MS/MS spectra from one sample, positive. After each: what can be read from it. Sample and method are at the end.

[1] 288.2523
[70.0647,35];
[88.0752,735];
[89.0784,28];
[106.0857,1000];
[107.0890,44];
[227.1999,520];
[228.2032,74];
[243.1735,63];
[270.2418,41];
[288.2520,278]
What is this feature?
C16H33NO3, seen as [M+H]+. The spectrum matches Lauryl diethanolamide, CCCCCCCCCCCC(=O)N(CCO)CCO (MSI level 2). Branching and double-bond position are not determined by this spectrum. Compound class: Lipids and lipid-like molecules / Fatty Acyls. tR 8.6 min.
Assigned peaks: 288.2520: C16H34NO3+ precursor; 270.2418: C16H32NO2+; 227.1999: C14H27O2+; 106.0857: C4H12NO2+; 88.0752: C4H10NO+; 70.0647: C4H8N+

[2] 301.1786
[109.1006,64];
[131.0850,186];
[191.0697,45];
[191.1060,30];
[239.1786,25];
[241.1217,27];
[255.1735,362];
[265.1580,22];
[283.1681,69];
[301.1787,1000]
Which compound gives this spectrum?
Composition C19H25O3+; not identified further. tR 8.4 min.
Assigned peaks: 301.1787: C19H25O3+ precursor; 283.1681: C19H23O2+; 265.1580: C19H21O+; 255.1735: C18H23O+; 241.1217: C16H17O2+; 239.1786: C18H23+; 191.1060: C12H15O2+; 191.0697: C11H11O3+; 131.0850: C10H11+; 109.1006: C8H13+

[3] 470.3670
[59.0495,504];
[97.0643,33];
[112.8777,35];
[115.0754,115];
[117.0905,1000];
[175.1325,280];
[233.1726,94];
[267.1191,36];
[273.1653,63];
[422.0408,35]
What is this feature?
Likely formula C23H48O8 ([M+NH4]+, ion C23H52NO8+). Likely class: Organooxygen compounds. tR 6.5 min.
Structure candidates for C23H48O8 [M+NH4]+, most likely first: CCOCC(C)OCC(C)OCC(C)OCC(C)OCC(C)OCC(C)OCC(C)O (19%); CCOC(C)COC(C)COC(C)COC(C)COC(C)COC(C)COC(C)CO (18%); not listed (63%)
Assigned peaks: 175.1325: C9H19O3+; 117.0905: C6H13O2+; 115.0754: C6H11O2+; 59.0495: C3H7O+

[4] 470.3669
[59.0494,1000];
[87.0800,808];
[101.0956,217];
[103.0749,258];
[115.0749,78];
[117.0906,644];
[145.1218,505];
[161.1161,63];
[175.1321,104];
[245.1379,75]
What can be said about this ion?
Likely formula C23H48O8 ([M+NH4]+, ion C23H52NO8+). Likely class: Organooxygen compounds. tR 8.5 min.
Structure candidates for C23H48O8 [M+NH4]+, most likely first: CCOCC(C)OCC(C)OCC(C)OCC(C)OCC(C)OCC(C)OCC(C)O (26%); CCOC(C)COC(C)COC(C)COC(C)COC(C)COC(C)COC(C)CO (7%); not listed (67%)
Assigned peaks: 245.1379: C12H21O5+; 175.1321: C9H19O3+; 161.1161: C8H17O3+; 145.1218: C8H17O2+; 117.0906: C6H13O2+; 115.0749: C6H11O2+; 103.0749: C5H11O2+; 101.0956: C6H13O+; 87.0800: C5H11O+; 59.0494: C3H7O+

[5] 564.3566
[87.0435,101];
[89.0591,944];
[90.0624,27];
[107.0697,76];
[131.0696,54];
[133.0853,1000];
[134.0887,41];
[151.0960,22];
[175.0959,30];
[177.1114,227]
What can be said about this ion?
[M+NH4]+ of C24H50O13. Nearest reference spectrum dodecaethylene glycol, O(CCO)CCOCCOCCOCCOCCOCCOCCOCCOCCOCCOCCO; the fit is partial, so an isomer is as likely. Class: Organic oxygen compounds / Organooxygen compounds. tR 4.0 min.
Assigned peaks: 177.1114: C8H17O4+; 175.0959: C8H15O4+; 133.0853: C6H13O3+; 131.0696: C6H11O3+; 89.0591: C4H9O2+; 87.0435: C4H7O2+

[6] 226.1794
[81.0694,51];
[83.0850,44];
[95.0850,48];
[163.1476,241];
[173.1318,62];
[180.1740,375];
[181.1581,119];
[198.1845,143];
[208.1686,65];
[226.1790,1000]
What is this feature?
Composition C13H24NO2+; not identified further. tR 6.4 min.
Assigned peaks: 226.1790: C13H24NO2+ precursor; 208.1686: C13H22NO+; 198.1845: C12H24NO+; 181.1581: C12H21O+; 180.1740: C12H22N+; 173.1318: C13H17+; 163.1476: C12H19+; 95.0850: C7H11+; 83.0850: C6H11+; 81.0694: C6H9+

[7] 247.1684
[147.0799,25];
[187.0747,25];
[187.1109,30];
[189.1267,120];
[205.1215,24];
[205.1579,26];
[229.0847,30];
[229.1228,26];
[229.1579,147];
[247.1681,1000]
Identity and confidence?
Composition C16H23O2+; not identified further. tR 5.7 min.
Assigned peaks: 247.1681: C16H23O2+ precursor; 229.1579: C16H21O+; 205.1579: C14H21O+; 205.1215: C13H17O2+; 189.1267: C13H17O+; 187.1109: C13H15O+; 147.0799: C10H11O+

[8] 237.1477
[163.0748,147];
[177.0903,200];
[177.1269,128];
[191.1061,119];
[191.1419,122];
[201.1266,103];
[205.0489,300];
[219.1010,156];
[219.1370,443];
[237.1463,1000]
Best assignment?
Composition C14H21O3+; not identified further. tR 6.1 min.
Assigned peaks: 237.1463: C14H21O3+ precursor; 219.1370: C14H19O2+; 201.1266: C14H17O+; 191.1419: C13H19O+; 191.1061: C12H15O2+; 177.1269: C12H17O+; 177.0903: C11H13O2+; 163.0748: C10H11O2+

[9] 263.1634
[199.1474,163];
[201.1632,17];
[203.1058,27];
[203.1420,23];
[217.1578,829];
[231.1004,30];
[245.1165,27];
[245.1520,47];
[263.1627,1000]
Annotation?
Composition C16H23O3+; not identified further. tR 6.6 min.
Assigned peaks: 263.1627: C16H23O3+ precursor; 245.1520: C16H21O2+; 217.1578: C15H21O+; 199.1474: C15H19+

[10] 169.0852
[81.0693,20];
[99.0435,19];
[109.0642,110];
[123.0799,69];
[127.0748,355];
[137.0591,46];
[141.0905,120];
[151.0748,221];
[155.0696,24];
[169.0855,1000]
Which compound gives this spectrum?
Likely formula C9H12O3 ([M+H]+, ion C9H13O3+). tR 4.0 min.
Structure candidates for C9H12O3 [M+H]+, most likely first: 3-methyl-4,7-dioxooct-2-enal, CC(=O)CCC(=O)C(C)=CC=O (6%); 3-acetyl-4-methylhex-3-ene-2,5-dione, CC(=O)C(C)=C(C(C)=O)C(C)=O (5%); 4-acetylhept-3-ene-2,6-dione, CC(=O)C=C(CC(C)=O)C(C)=O (4%); CC(=O)C1=C(C)OC2OCCC12 (4%); not listed (81%)
Assigned peaks: 169.0855: C9H13O3+ precursor; 155.0696: C8H11O3+; 151.0748: C9H11O2+; 141.0905: C8H13O2+; 137.0591: C8H9O2+; 127.0748: C7H11O2+; 123.0799: C8H11O+; 109.0642: C7H9O+; 99.0435: C5H7O2+; 81.0693: C6H9+

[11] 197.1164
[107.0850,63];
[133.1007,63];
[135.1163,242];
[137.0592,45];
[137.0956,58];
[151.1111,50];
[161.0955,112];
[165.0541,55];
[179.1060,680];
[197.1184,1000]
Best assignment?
Neutral formula C11H16O3 ([M+H]+); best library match Loliolide, SMILES CC1(C)CC(O)CC2(C)OC(=O)C=C12. Class: Benzofurans. tR 4.3 min.
Assigned peaks: 197.1184: C11H17O3+ precursor; 179.1060: C11H15O2+; 161.0955: C11H13O+; 151.1111: C10H15O+; 137.0956: C9H13O+; 137.0592: C8H9O2+; 135.1163: C10H15+; 133.1007: C10H13+; 107.0850: C8H11+

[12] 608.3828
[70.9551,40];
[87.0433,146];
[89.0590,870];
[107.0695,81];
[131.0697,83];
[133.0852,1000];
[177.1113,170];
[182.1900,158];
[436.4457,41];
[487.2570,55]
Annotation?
HO-PEG13-OH, OCCOCCOCCOCCOCCOCCOCCOCCOCCOCCOCCOCCOCCO; C26H54O14, [M+NH4]+. No standard was run. Likely class: Organooxygen compounds. tR 4.2 min.
Structure candidates for C26H54O14 [M+NH4]+, most likely first: HO-PEG13-OH, OCCOCCOCCOCCOCCOCCOCCOCCOCCOCCOCCOCCOCCO (94%); not listed (6%)
Assigned peaks: 182.1900: C12H24N+; 177.1113: C8H17O4+ (*CCOCCOCCOCCO); 133.0852: C6H13O3+ (*CCOCCOCCO); 131.0697: C6H11O3+; 107.0695: C4H11O3+ (*OCCOCCO); 89.0590: C4H9O2+ (*CCOCCO); 87.0433: C4H7O2+

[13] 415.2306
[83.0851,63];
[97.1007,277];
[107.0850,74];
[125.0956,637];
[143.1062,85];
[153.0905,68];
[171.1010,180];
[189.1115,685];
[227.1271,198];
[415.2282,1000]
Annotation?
Composition C21H35O8+; not identified further. tR 6.8 min.
Assigned peaks: 415.2282: C21H35O8+ precursor; 227.1271: C12H19O4+; 189.1115: C9H17O4+; 171.1010: C9H15O3+; 153.0905: C9H13O2+; 143.1062: C8H15O2+; 125.0956: C8H13O+; 107.0850: C8H11+; 97.1007: C7H13+; 83.0851: C6H11+

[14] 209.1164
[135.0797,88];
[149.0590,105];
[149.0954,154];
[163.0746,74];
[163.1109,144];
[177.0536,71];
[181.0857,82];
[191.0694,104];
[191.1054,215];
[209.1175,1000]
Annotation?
Composition C12H17O3+; not identified further. tR 5.0 min.
Assigned peaks: 209.1175: C12H17O3+ precursor; 191.1054: C12H15O2+; 181.0857: C10H13O3+; 163.1109: C11H15O+; 163.0746: C10H11O2+; 149.0954: C10H13O+; 149.0590: C9H9O2+; 135.0797: C9H11O+

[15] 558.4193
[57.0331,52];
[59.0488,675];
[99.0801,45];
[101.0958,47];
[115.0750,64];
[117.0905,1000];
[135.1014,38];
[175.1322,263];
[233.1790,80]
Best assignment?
PPG (9), CC(O)COC(C)COC(C)COC(C)COC(C)COC(C)COC(C)COC(C)COC(C)CO; C27H56O10, [M+NH4]+. No standard was run. Likely class: Organooxygen compounds. tR 7.7 min.
Structure candidates for C27H56O10 [M+NH4]+, most likely first: PPG (9), CC(O)COC(C)COC(C)COC(C)COC(C)COC(C)COC(C)COC(C)COC(C)CO (96%); not listed (4%)
Assigned peaks: 175.1322: C9H19O3+; 117.0905: C6H13O2+; 115.0750: C6H11O2+; 101.0958: C6H13O+; 99.0801: C6H11O+; 59.0488: C3H7O+; 57.0331: C3H5O+

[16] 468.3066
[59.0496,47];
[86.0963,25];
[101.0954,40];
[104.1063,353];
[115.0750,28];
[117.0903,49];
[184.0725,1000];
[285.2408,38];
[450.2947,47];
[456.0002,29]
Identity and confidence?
Lipid: LPC 14:0 (C22H46NO7P, [M+H]+). tR 8.7 min.
Assigned peaks: 450.2947: C22H45NO6P+; 184.0725: C5H15NO4P+; 117.0903: C6H13O2+; 104.1063: C5H14NO+; 101.0954: C6H13O+; 59.0496: C3H7O+

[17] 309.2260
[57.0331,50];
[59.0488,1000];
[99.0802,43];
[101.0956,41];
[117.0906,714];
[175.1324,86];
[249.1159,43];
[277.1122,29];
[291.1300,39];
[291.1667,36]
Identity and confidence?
Composition C15H33O6+; not identified further. Likely class: Organooxygen compounds. tR 4.9 min.
Assigned peaks: 175.1324: C9H19O3+; 117.0906: C6H13O2+; 101.0956: C6H13O+; 99.0802: C6H11O+; 59.0488: C3H7O+; 57.0331: C3H5O+

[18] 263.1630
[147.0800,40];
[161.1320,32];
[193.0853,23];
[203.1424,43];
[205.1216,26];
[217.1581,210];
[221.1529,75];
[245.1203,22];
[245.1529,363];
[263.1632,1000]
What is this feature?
Likely formula C16H22O3 ([M+H]+, ion C16H23O3+). tR 5.2 min.
Assigned peaks: 263.1632: C16H23O3+ precursor; 245.1529: C16H21O2+; 221.1529: C14H21O2+; 217.1581: C15H21O+; 205.1216: C13H17O2+; 203.1424: C14H19O+; 193.0853: C11H13O3+; 161.1320: C12H17+; 147.0800: C10H11O+

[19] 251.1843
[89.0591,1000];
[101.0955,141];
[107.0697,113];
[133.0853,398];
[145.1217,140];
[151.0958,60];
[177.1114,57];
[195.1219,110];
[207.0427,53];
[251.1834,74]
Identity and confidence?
Neutral formula C12H26O5 ([M+H]+); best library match Tetraethyleneglycol monobutyl ether, SMILES CCCCOCCOCCOCCOCCO. tR 5.1 min.
Assigned peaks: 251.1834: C12H27O5+ precursor; 195.1219: C8H19O5+ (*OCCOCCOCCOCCO); 177.1114: C8H17O4+ (*CCOCCOCCOCCO); 151.0958: C6H15O4+ (*OCCOCCOCCO); 145.1217: C8H17O2+ (*CCOCCOCCCC); 133.0853: C6H13O3+ (*CCOCCOCCO); 107.0697: C4H11O3+ (*OCCOCCO); 101.0955: C6H13O+ (*CCOCCCC); 89.0591: C4H9O2+ (*CCOCCO)

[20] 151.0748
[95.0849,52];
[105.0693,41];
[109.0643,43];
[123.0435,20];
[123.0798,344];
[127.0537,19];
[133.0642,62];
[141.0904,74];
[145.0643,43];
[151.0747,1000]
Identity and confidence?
Composition C9H11O2+; not identified further. tR 4.7 min.
Assigned peaks: 151.0747: C9H11O2+ precursor; 133.0642: C9H9O+; 123.0798: C8H11O+; 123.0435: C7H7O2+; 109.0643: C7H9O+; 105.0693: C8H9+; 95.0849: C7H11+

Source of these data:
Source given for the study: environmental samples
Instrument: LTQ Orbitrap Elite
Study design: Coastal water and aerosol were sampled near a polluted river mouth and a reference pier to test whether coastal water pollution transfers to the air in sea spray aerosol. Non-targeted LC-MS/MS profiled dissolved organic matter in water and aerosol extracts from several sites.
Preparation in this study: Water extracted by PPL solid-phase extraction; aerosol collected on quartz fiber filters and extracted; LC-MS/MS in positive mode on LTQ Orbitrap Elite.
Setting: coastal air
Material: aerosol
Method: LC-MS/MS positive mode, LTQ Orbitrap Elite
Site: Border Field
Latitude and longitude as deposited: 32.54 N, 117.12 W
Data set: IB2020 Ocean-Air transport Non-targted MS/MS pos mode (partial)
